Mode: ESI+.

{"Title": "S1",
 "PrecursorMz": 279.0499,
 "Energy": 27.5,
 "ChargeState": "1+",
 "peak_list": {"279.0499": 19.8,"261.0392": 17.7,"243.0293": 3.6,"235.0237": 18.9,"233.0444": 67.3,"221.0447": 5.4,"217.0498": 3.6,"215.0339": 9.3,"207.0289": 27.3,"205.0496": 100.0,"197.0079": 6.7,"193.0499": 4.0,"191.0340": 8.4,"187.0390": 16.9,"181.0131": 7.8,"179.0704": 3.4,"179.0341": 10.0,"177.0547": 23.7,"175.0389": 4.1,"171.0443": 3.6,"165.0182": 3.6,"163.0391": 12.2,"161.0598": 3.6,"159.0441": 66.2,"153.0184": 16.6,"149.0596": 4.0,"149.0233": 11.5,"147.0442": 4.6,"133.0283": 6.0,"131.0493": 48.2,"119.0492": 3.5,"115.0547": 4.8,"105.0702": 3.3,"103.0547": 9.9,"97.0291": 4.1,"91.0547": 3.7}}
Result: Ion C13H11O7+, likely [M+H]+ of C13H10O7; structure open.
Annotated peaks: 279.0499 precursor; 261.0392 C13H9O6+ (loss of H2O); 235.0237 C11H7O6+ (loss of C2H4O); 233.0444 C12H9O5+ (loss of CH2O2); 221.0447 C11H9O5+ (loss of C2H2O2); 215.0339 C12H7O4+ (loss of CH2O2 + H2O); 207.0289 C10H7O5+ (loss of C3H4O2); 205.0496 C11H9O4+ (loss of C2H2O3); 197.0079 C8H5O6+ (loss of C5H6O); 193.0499 C10H9O4+ (loss of C3H2O3); 191.0340 C10H7O4+ (loss of C3H4O3); 187.0390 C11H7O3+ (loss of C2H4O4); 181.0131 C8H5O5+ (loss of C5H6O2); 179.0341 C9H7O4+; 177.0547 C10H9O3+; 175.0389 C10H7O3+; 163.0391 C9H7O3+; 159.0441 C10H7O2+; 153.0184 C7H5O4+; 149.0596 C9H9O2+; 149.0233 C8H5O3+; 147.0442 C9H7O2+; 133.0283 C8H5O2+; 131.0493 C9H7O+; 115.0547 C9H7+; 103.0547 C8H7+; 97.0291 C5H5O2+

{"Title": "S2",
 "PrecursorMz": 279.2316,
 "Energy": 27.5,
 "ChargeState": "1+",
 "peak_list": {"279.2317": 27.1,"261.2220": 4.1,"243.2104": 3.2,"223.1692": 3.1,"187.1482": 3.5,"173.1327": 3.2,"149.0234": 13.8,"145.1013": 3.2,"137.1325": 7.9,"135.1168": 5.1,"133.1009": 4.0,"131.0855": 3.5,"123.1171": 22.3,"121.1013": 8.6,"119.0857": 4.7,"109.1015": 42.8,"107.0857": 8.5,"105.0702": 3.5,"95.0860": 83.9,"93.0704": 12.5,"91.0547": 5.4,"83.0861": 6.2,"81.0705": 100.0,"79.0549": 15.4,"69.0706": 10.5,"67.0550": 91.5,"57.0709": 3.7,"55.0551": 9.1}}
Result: Composition C18H31O2+; not identified further. Likely class: Fatty Acyls.
Annotated peaks: 279.2317 precursor; 261.2220 C18H29O+ (loss of H2O); 137.1325 C10H17+; 135.1168 C10H15+; 133.1009 C10H13+; 123.1171 C9H15+; 121.1013 C9H13+; 119.0857 C9H11+; 109.1015 C8H13+; 107.0857 C8H11+; 95.0860 C7H11+; 93.0704 C7H9+; 91.0547 C7H7+; 83.0861 C6H11+; 81.0705 C6H9+; 79.0549 C6H7+; 69.0706 C5H9+; 67.0550 C5H7+; 55.0551 C4H7+

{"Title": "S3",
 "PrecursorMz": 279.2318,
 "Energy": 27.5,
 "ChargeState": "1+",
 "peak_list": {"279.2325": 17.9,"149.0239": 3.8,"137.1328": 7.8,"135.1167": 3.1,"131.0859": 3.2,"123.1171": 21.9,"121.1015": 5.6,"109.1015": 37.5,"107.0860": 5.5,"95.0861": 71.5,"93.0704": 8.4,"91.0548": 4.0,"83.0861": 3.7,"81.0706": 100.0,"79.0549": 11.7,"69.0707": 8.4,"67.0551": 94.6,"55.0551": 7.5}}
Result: Composition C18H31O2+; not identified further.
Annotated peaks: 279.2325 precursor; 137.1328 C10H17+; 123.1171 C9H15+; 121.1015 C9H13+; 109.1015 C8H13+; 107.0860 C8H11+; 95.0861 C7H11+; 93.0704 C7H9+; 91.0548 C7H7+; 81.0706 C6H9+; 79.0549 C6H7+; 69.0707 C5H9+; 67.0551 C5H7+; 55.0551 C4H7+

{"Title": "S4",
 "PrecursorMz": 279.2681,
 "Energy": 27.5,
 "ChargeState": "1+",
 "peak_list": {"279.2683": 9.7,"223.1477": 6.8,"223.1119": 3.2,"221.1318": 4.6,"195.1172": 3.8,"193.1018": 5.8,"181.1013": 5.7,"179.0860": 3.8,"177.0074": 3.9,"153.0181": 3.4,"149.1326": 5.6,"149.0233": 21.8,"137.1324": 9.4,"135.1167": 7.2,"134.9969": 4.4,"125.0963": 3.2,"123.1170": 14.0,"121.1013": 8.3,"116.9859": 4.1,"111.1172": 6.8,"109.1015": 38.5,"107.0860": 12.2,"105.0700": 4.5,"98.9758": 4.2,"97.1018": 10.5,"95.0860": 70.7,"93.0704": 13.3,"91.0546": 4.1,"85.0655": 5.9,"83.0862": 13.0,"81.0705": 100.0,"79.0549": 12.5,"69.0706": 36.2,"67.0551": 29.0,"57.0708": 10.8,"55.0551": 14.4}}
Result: Composition C19H35O+; not identified further.
Annotated peaks: 279.2683 precursor; 149.1326 C11H17+; 137.1324 C10H17+; 135.1167 C10H15+; 123.1170 C9H15+; 121.1013 C9H13+; 111.1172 C8H15+; 109.1015 C8H13+; 107.0860 C8H11+; 105.0700 C8H9+; 97.1018 C7H13+; 95.0860 C7H11+; 93.0704 C7H9+; 91.0546 C7H7+; 85.0655 C5H9O+; 83.0862 C6H11+; 81.0705 C6H9+; 79.0549 C6H7+; 69.0706 C5H9+; 67.0551 C5H7+; 57.0708 C4H9+; 55.0551 C4H7+

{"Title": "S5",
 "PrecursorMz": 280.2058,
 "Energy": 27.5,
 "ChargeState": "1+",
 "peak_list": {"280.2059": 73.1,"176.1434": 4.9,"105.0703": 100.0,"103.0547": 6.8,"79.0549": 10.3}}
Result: Composition C20H26N+; not identified further.
Annotated peaks: 280.2059 precursor; 176.1434 C12H18N+; 105.0703 C8H9+; 103.0547 C8H7+; 79.0549 C6H7+

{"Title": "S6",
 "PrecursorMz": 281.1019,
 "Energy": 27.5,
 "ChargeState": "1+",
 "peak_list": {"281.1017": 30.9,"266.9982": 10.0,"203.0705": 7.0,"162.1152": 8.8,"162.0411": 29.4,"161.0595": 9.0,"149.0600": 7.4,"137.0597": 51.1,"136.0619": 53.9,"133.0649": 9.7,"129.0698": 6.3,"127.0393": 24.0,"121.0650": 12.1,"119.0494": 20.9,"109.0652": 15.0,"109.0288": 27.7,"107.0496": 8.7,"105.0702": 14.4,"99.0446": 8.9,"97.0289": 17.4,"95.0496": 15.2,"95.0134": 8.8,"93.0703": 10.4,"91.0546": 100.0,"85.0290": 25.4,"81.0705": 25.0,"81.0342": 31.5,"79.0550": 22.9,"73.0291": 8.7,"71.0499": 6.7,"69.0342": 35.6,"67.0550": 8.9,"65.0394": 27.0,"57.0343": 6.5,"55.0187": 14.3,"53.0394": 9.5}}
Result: Composition C14H17O6+; not identified further.
Annotated peaks: 281.1017 precursor; 203.0705 C12H11O3+ (loss of C2H6O3); 161.0595 C10H9O2+; 149.0600 C9H9O2+; 137.0597 C8H9O2+; 133.0649 C9H9O+; 129.0698 C10H9+; 127.0393 C6H7O3+; 121.0650 C8H9O+; 119.0494 C8H7O+; 109.0652 C7H9O+; 109.0288 C6H5O2+; 107.0496 C7H7O+; 105.0702 C8H9+; 99.0446 C5H7O2+; 97.0289 C5H5O2+; 95.0496 C6H7O+; 95.0134 C5H3O2+; 93.0703 C7H9+; 91.0546 C7H7+; 85.0290 C4H5O2+; 81.0705 C6H9+; 81.0342 C5H5O+; 79.0550 C6H7+; 73.0291 C3H5O2+; 71.0499 C4H7O+; 69.0342 C4H5O+; 67.0550 C5H7+; 65.0394 C5H5+; 57.0343 C3H5O+; 55.0187 C3H3O+; 53.0394 C4H5+

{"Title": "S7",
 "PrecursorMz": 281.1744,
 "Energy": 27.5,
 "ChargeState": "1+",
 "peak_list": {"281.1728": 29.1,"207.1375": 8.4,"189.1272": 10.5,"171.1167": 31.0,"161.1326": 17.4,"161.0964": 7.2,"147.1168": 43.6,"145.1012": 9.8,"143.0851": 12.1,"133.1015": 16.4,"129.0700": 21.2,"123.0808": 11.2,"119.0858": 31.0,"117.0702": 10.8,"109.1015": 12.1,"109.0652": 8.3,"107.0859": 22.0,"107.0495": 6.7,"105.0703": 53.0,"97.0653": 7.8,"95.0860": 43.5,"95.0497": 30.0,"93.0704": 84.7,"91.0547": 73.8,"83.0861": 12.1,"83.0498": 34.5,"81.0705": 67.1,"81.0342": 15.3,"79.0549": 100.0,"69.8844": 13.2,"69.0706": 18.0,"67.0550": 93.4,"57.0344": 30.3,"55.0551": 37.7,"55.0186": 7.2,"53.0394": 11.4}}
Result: Composition C16H25O4+; not identified further.
Annotated peaks: 281.1728 precursor; 207.1375 C13H19O2+ (loss of C3H6O2); 189.1272 C13H17O+ (loss of C3H8O3); 171.1167 C13H15+; 161.1326 C12H17+; 161.0964 C11H13O+; 147.1168 C11H15+; 145.1012 C11H13+; 143.0851 C11H11+; 133.1015 C10H13+; 129.0700 C10H9+; 123.0808 C8H11O+; 119.0858 C9H11+; 117.0702 C9H9+; 109.1015 C8H13+; 109.0652 C7H9O+; 107.0859 C8H11+; 107.0495 C7H7O+; 105.0703 C8H9+; 97.0653 C6H9O+; 95.0860 C7H11+; 95.0497 C6H7O+; 93.0704 C7H9+; 91.0547 C7H7+; 83.0861 C6H11+; 83.0498 C5H7O+; 81.0705 C6H9+; 81.0342 C5H5O+; 79.0549 C6H7+; 69.0706 C5H9+; 67.0550 C5H7+; 57.0344 C3H5O+; 55.0551 C4H7+; 55.0186 C3H3O+; 53.0394 C4H5+

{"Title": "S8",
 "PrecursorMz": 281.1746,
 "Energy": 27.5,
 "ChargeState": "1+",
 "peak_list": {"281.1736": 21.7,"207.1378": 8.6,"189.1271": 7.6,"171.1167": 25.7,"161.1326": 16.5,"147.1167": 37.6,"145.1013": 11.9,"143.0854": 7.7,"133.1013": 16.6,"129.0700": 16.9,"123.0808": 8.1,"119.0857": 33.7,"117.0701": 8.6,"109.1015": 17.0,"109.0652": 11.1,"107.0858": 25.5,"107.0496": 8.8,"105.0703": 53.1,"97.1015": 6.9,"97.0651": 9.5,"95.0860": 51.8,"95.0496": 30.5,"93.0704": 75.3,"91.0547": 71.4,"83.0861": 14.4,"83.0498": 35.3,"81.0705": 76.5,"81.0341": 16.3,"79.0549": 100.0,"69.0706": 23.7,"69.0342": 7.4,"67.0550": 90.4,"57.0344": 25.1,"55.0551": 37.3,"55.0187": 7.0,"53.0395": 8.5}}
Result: Composition C16H25O4+; not identified further.
Annotated peaks: 281.1736 precursor; 207.1378 C13H19O2+ (loss of C3H6O2); 189.1271 C13H17O+ (loss of C3H8O3); 171.1167 C13H15+; 161.1326 C12H17+; 147.1167 C11H15+; 145.1013 C11H13+; 143.0854 C11H11+; 133.1013 C10H13+; 129.0700 C10H9+; 123.0808 C8H11O+; 119.0857 C9H11+; 117.0701 C9H9+; 109.1015 C8H13+; 109.0652 C7H9O+; 107.0858 C8H11+; 107.0496 C7H7O+; 105.0703 C8H9+; 97.1015 C7H13+; 97.0651 C6H9O+; 95.0860 C7H11+; 95.0496 C6H7O+; 93.0704 C7H9+; 91.0547 C7H7+; 83.0861 C6H11+; 83.0498 C5H7O+; 81.0705 C6H9+; 81.0341 C5H5O+; 79.0549 C6H7+; 69.0706 C5H9+; 69.0342 C4H5O+; 67.0550 C5H7+; 57.0344 C3H5O+; 55.0551 C4H7+; 55.0187 C3H3O+; 53.0395 C4H5+

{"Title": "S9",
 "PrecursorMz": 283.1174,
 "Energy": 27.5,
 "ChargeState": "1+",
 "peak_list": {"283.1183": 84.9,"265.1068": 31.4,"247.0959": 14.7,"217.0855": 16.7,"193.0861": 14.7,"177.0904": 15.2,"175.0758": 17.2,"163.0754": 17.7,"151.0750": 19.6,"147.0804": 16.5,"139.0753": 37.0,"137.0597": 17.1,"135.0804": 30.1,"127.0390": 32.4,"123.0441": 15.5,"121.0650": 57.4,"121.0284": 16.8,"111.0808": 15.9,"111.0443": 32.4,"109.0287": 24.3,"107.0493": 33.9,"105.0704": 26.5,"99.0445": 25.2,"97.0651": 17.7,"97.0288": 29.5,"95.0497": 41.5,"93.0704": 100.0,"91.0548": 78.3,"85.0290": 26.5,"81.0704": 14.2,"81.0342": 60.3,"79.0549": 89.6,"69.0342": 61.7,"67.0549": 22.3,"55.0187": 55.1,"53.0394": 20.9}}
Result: Composition C14H19O6+; not identified further.
Annotated peaks: 283.1183 precursor; 265.1068 C14H17O5+ (loss of H2O); 247.0959 C14H15O4+ (loss of 2 H2O); 217.0855 C13H13O3+ (loss of CH6O3); 193.0861 C11H13O3+ (loss of C3H6O3); 177.0904 C11H13O2+; 175.0758 C11H11O2+; 163.0754 C10H11O2+; 151.0750 C9H11O2+; 147.0804 C10H11O+; 139.0753 C8H11O2+; 137.0597 C8H9O2+; 135.0804 C9H11O+; 127.0390 C6H7O3+; 123.0441 C7H7O2+; 121.0650 C8H9O+; 121.0284 C7H5O2+; 111.0808 C7H11O+; 111.0443 C6H7O2+; 109.0287 C6H5O2+; 107.0493 C7H7O+; 105.0704 C8H9+; 99.0445 C5H7O2+; 97.0651 C6H9O+; 97.0288 C5H5O2+; 95.0497 C6H7O+; 93.0704 C7H9+; 91.0548 C7H7+; 85.0290 C4H5O2+; 81.0704 C6H9+; 81.0342 C5H5O+; 79.0549 C6H7+; 69.0342 C4H5O+; 67.0549 C5H7+; 55.0187 C3H3O+; 53.0394 C4H5+

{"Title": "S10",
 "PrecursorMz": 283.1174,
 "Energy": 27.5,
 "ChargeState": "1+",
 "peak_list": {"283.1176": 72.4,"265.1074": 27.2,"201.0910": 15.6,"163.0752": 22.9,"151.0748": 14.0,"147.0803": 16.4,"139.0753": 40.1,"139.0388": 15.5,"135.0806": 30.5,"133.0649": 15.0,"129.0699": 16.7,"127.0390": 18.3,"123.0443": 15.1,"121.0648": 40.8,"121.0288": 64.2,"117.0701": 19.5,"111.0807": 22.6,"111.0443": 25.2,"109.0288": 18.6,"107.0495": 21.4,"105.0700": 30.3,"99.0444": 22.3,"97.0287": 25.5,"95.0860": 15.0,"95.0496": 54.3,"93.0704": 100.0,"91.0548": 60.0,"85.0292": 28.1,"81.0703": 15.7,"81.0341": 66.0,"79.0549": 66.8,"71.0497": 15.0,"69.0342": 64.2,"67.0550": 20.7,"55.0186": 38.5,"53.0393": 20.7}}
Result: Composition C14H19O6+; not identified further.
Annotated peaks: 283.1176 precursor; 265.1074 C14H17O5+ (loss of H2O); 201.0910 C13H13O2+ (loss of CH6O4); 163.0752 C10H11O2+; 151.0748 C9H11O2+; 147.0803 C10H11O+; 139.0753 C8H11O2+; 139.0388 C7H7O3+; 135.0806 C9H11O+; 133.0649 C9H9O+; 129.0699 C10H9+; 127.0390 C6H7O3+; 123.0443 C7H7O2+; 121.0648 C8H9O+; 121.0288 C7H5O2+; 117.0701 C9H9+; 111.0807 C7H11O+; 111.0443 C6H7O2+; 109.0288 C6H5O2+; 107.0495 C7H7O+; 105.0700 C8H9+; 99.0444 C5H7O2+; 97.0287 C5H5O2+; 95.0860 C7H11+; 95.0496 C6H7O+; 93.0704 C7H9+; 91.0548 C7H7+; 85.0292 C4H5O2+; 81.0703 C6H9+; 81.0341 C5H5O+; 79.0549 C6H7+; 71.0497 C4H7O+; 69.0342 C4H5O+; 67.0550 C5H7+; 55.0186 C3H3O+; 53.0393 C4H5+

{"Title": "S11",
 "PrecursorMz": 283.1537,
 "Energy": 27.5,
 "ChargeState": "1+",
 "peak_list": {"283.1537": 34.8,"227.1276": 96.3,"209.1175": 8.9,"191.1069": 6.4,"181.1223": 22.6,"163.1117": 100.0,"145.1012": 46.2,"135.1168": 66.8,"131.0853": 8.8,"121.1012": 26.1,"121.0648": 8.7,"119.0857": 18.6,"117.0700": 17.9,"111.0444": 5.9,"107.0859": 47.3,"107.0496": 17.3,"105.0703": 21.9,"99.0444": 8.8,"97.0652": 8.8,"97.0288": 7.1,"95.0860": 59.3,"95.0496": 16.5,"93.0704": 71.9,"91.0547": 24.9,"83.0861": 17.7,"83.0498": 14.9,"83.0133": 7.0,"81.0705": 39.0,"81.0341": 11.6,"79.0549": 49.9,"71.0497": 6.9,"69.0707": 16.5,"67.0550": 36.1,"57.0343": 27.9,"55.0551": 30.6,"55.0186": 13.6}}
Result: Ion C15H23O5+, likely [M+H]+ of C15H22O5; structure open.
Annotated peaks: 283.1537 precursor; 227.1276 C12H19O4+ (loss of C3H4O); 209.1175 C12H17O3+ (loss of C3H6O2); 191.1069 C12H15O2+ (loss of C3H8O3); 181.1223 C11H17O2+; 163.1117 C11H15O+; 145.1012 C11H13+; 135.1168 C10H15+; 131.0853 C10H11+; 121.1012 C9H13+; 121.0648 C8H9O+; 119.0857 C9H11+; 117.0700 C9H9+; 111.0444 C6H7O2+; 107.0859 C8H11+; 107.0496 C7H7O+; 105.0703 C8H9+; 99.0444 C5H7O2+; 97.0652 C6H9O+; 97.0288 C5H5O2+; 95.0860 C7H11+; 95.0496 C6H7O+; 93.0704 C7H9+; 91.0547 C7H7+; 83.0861 C6H11+; 83.0498 C5H7O+; 83.0133 C4H3O2+; 81.0705 C6H9+; 81.0341 C5H5O+; 79.0549 C6H7+; 71.0497 C4H7O+; 69.0707 C5H9+; 67.0550 C5H7+; 57.0343 C3H5O+; 55.0551 C4H7+; 55.0186 C3H3O+

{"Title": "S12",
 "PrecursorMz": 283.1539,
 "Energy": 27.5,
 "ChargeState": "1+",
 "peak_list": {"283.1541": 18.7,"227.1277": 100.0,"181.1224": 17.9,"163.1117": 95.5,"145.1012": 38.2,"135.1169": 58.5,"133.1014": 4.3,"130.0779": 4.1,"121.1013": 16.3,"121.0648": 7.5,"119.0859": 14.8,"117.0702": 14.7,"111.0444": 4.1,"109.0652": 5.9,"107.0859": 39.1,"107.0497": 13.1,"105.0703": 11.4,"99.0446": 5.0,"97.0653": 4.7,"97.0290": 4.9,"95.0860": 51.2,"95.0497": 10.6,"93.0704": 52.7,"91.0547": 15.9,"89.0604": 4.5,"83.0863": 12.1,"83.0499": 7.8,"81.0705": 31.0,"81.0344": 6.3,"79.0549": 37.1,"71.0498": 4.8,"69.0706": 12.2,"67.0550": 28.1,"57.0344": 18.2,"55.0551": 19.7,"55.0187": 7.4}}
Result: Ion C15H23O5+, likely [M+H]+ of C15H22O5; structure open.
Annotated peaks: 283.1541 precursor; 227.1277 C12H19O4+ (loss of C3H4O); 181.1224 C11H17O2+; 163.1117 C11H15O+; 145.1012 C11H13+; 135.1169 C10H15+; 133.1014 C10H13+; 121.1013 C9H13+; 121.0648 C8H9O+; 119.0859 C9H11+; 117.0702 C9H9+; 111.0444 C6H7O2+; 109.0652 C7H9O+; 107.0859 C8H11+; 107.0497 C7H7O+; 105.0703 C8H9+; 99.0446 C5H7O2+; 97.0653 C6H9O+; 97.0290 C5H5O2+; 95.0860 C7H11+; 95.0497 C6H7O+; 93.0704 C7H9+; 91.0547 C7H7+; 89.0604 C4H9O2+; 83.0863 C6H11+; 83.0499 C5H7O+; 81.0705 C6H9+; 81.0344 C5H5O+; 79.0549 C6H7+; 71.0498 C4H7O+; 69.0706 C5H9+; 67.0550 C5H7+; 57.0344 C3H5O+; 55.0551 C4H7+; 55.0187 C3H3O+

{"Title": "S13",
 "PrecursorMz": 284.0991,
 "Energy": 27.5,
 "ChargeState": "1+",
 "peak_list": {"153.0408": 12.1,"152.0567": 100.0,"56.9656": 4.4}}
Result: Ion C10H14N5O5+, likely [M+H]+ of C10H13N5O5; structure open. Likely class: Purine nucleosides.
Chance of each structure for C10H13N5O5 [M+H]+: Guanosine, Nc1nc2c(ncn2C2OC(CO)C(O)C2O)c(=O)[nH]1 (43%); not listed (57%)
Annotated peaks: 153.0408 C5H5N4O2+; 152.0567 C5H6N5O+

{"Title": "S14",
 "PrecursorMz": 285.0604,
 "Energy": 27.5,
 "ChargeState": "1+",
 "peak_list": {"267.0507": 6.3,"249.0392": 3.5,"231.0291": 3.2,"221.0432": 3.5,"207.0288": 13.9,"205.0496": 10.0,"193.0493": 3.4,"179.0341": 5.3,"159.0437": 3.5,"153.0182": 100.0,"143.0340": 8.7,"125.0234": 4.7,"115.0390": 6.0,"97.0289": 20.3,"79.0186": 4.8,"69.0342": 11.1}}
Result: Composition C12H13O8+; not identified further.
Annotated peaks: 267.0507 C12H11O7+ (loss of H2O); 207.0288 C10H7O5+ (loss of C2H6O3); 205.0496 C11H9O4+ (loss of CH4O4); 179.0341 C9H7O4+; 153.0182 C7H5O4+; 143.0340 C6H7O4+; 125.0234 C6H5O3+; 115.0390 C5H7O3+; 97.0289 C5H5O2+; 79.0186 C5H3O+; 69.0342 C4H5O+

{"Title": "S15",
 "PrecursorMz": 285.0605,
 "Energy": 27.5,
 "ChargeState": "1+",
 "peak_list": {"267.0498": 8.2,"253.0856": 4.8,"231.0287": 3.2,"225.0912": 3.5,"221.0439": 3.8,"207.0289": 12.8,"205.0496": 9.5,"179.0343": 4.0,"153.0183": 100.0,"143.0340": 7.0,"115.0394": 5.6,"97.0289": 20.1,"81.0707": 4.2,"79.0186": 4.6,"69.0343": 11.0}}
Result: Composition C12H13O8+; not identified further.
Annotated peaks: 267.0498 C12H11O7+ (loss of H2O); 207.0289 C10H7O5+ (loss of C2H6O3); 205.0496 C11H9O4+ (loss of CH4O4); 179.0343 C9H7O4+; 153.0183 C7H5O4+; 143.0340 C6H7O4+; 115.0394 C5H7O3+; 97.0289 C5H5O2+; 81.0707 C6H9+; 79.0186 C5H3O+; 69.0343 C4H5O+

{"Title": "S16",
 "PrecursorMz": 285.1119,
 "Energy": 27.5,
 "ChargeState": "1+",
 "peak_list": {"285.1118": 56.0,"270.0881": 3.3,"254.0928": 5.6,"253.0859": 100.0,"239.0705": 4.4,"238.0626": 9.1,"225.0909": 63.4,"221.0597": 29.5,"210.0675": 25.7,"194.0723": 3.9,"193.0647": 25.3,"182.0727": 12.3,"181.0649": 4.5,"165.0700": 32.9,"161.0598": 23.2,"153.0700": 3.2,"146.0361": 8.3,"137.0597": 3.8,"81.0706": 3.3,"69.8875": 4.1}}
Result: Composition C17H17O4+; not identified further.
Annotated peaks: 285.1118 precursor; 253.0859 C16H13O3+ (loss of CH4O); 239.0705 C15H11O3+ (loss of C2H6O); 225.0909 C15H13O2+ (loss of C2H4O2); 221.0597 C15H9O2+ (loss of C2H8O2); 210.0675 C14H10O2+•; 193.0647 C14H9O+ (loss of C3H8O3); 182.0727 C13H10O+•; 181.0649 C13H9O+; 165.0700 C13H9+; 161.0598 C10H9O2+

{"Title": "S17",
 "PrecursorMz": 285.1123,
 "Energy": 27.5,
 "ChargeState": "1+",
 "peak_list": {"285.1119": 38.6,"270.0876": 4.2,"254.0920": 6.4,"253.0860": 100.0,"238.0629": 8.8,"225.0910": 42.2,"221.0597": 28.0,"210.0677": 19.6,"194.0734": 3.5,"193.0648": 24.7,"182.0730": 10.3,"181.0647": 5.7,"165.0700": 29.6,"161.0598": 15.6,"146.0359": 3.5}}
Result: Composition C17H17O4+; not identified further.
Annotated peaks: 285.1119 precursor; 253.0860 C16H13O3+ (loss of CH4O); 225.0910 C15H13O2+ (loss of C2H4O2); 221.0597 C15H9O2+ (loss of C2H8O2); 210.0677 C14H10O2+•; 193.0648 C14H9O+ (loss of C3H8O3); 182.0730 C13H10O+•; 181.0647 C13H9O+; 165.0700 C13H9+; 161.0598 C10H9O2+

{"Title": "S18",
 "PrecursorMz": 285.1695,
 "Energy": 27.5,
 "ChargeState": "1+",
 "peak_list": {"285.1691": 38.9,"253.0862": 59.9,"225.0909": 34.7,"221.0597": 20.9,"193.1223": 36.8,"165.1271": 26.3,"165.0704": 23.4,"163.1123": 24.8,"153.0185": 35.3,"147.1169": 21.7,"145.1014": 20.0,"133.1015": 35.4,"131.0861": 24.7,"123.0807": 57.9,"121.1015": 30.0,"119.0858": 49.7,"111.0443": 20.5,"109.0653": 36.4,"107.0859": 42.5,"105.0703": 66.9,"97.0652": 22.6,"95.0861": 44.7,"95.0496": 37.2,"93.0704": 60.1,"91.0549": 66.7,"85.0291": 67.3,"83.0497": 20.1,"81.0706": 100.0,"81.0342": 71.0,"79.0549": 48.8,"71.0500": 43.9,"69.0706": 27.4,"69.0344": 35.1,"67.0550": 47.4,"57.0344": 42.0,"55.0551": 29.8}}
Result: Composition C15H25O5+; not identified further.
Chance of each structure for C15H24O5 [M+H]+: O=C(CCCCCCCc1ccco1)OCC(O)CO (in silico) (11%); CCC=CCC1C(=O)CCC1CC(=O)OCC(O)CO (10%); not listed (79%)
Annotated peaks: 285.1691 precursor; 193.1223 C12H17O2+ (loss of C3H8O3); 165.1271 C11H17O+; 163.1123 C11H15O+; 153.0185 C7H5O4+; 147.1169 C11H15+; 145.1014 C11H13+; 133.1015 C10H13+; 131.0861 C10H11+; 123.0807 C8H11O+; 121.1015 C9H13+; 119.0858 C9H11+; 111.0443 C6H7O2+; 109.0653 C7H9O+; 107.0859 C8H11+; 105.0703 C8H9+; 97.0652 C6H9O+; 95.0861 C7H11+; 95.0496 C6H7O+; 93.0704 C7H9+; 91.0549 C7H7+; 85.0291 C4H5O2+; 83.0497 C5H7O+; 81.0706 C6H9+; 81.0342 C5H5O+; 79.0549 C6H7+; 71.0500 C4H7O+; 69.0706 C5H9+; 69.0344 C4H5O+; 67.0550 C5H7+; 57.0344 C3H5O+; 55.0551 C4H7+

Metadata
Source given for the study: Triadica sebifera
MS platform: Q Exactive
Project: Reference metabolome of Triadica sebifera, several tissues, redundant spectra removed
